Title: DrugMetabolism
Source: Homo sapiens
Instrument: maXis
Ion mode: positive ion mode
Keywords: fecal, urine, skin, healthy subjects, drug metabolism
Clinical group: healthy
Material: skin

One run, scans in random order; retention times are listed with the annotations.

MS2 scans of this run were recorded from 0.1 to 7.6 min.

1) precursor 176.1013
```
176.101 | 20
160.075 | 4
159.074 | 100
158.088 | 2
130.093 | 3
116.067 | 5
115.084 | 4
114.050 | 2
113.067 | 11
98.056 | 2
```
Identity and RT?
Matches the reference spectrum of Citrulline. Formula C6H13N3O3, ion [M+H]+, structure NC(=O)NCCCC(N)C(=O)O. Class: Organic acids and derivatives / Carboxylic acids and derivatives. Retention 0.3 min.

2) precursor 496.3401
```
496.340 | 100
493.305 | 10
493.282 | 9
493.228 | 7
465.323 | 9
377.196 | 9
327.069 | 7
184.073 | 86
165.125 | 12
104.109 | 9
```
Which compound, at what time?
Composition C24H51NO7P+; not identified further. Class: Glycerophospholipids. Retention 4.4 min.

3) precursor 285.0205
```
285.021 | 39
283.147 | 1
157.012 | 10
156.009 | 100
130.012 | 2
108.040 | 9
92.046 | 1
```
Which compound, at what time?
Sulfachloropyridazine, Nc1ccc(S(=O)(=O)Nc2ccc(Cl)nn2)cc1; C10H9ClN4O2S, [M+H]+. No standard was run. Class: Benzene and substituted derivatives. Retention 2.6 min.
Structure candidates for C10H9ClN4O2S [M+H]+, most likely first: Sulfachloropyridazine, Nc1ccc(S(=O)(=O)Nc2ccc(Cl)nn2)cc1 91%; Sulfaclozine, Nc1ccc(S(=O)(=O)Nc2cncc(Cl)n2)cc1 4%; other 5%

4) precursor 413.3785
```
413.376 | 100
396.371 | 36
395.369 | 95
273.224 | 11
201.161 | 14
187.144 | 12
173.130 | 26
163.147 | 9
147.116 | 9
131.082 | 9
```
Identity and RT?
Fragment formulas: 395.369 C29H47+, 201.161 C15H21+, 173.130 C13H17+. Composition C29H49O+; not identified further. Retention 5.0 min.

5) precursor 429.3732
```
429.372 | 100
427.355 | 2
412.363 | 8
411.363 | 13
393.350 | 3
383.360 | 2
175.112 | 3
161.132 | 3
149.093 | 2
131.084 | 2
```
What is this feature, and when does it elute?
Composition C29H49O2+; not identified further. Retention 6.1 min.

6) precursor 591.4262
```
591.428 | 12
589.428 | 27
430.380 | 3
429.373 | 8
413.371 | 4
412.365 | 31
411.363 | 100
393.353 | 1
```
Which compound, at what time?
Main product ions: 429.373 C29H49O2+, 411.363 C29H47O+. C35H59O7+; most likely C35H58O7 as [M+H]+. No structure assigned. Retention 5.3 min.
Structure candidates for C35H58O7 [M+H]+, most likely first: CCC(CCC(C)C1CCC2C3C(=O)C=C4CC(OC5OC(CO)C(O)C(O)C5O)CCC4(C)C3CCC12C)C(C)C 47%; other 53%

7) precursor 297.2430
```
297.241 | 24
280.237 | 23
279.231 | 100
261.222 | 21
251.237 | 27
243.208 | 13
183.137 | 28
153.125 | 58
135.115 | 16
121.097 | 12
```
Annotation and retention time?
Composition C18H33O3+; not identified further. Retention 4.7 min.

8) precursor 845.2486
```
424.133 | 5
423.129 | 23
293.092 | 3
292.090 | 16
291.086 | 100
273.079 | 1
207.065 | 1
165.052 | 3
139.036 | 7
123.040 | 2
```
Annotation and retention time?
Composition C40H45O20+; not identified further. Class: Flavonoids. Retention 2.1 min.
Structure candidates for C20H22O10 [2M+H]+, most likely first: Oc1ccc(C2Oc3cc(OC4OCC(O)C(O)C4O)cc(O)c3CC2O)cc1O 30%; OCC1OC(Oc2cc(O)c3c(c2)OC(c2ccc(O)c(O)c2)C(O)C3)C(O)C1O 8%; other 62%

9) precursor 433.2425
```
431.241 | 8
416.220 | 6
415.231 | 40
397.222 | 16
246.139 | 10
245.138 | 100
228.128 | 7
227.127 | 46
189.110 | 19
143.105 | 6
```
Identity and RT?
Ion formula probably C21H37O9+. Retention 3.4 min.

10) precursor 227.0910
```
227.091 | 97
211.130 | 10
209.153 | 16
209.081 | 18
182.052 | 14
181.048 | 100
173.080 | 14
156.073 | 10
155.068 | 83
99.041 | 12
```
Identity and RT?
Fragments: 209.081 C11H13O4+, 181.048 C9H9O4+, 173.080 C8H13O4+. C11H15O5+; most likely C11H14O5 as [M+H]+. No structure assigned. Class: Organooxygen compounds. Retention 2.4 min.
Structure candidates for C11H14O5 [M+H]+, most likely first: COc1cc(C(=O)CCO)cc(OC)c1O 33%; 3-hydroxy-1-(2-hydroxy-4,5-dimethoxyphenyl)propan-1-one, COc1cc(O)c(C(=O)CCO)cc1OC 15%; 3-hydroxy-1-(3-hydroxy-4,5-dimethoxyphenyl)propan-1-one, COc1cc(C(=O)CCO)cc(O)c1OC 6%; 3-hydroxy-1-(2-hydroxy-4,6-dimethoxyphenyl)propan-1-one, COc1cc(O)c(C(=O)CCO)c(OC)c1 3%; other 43%
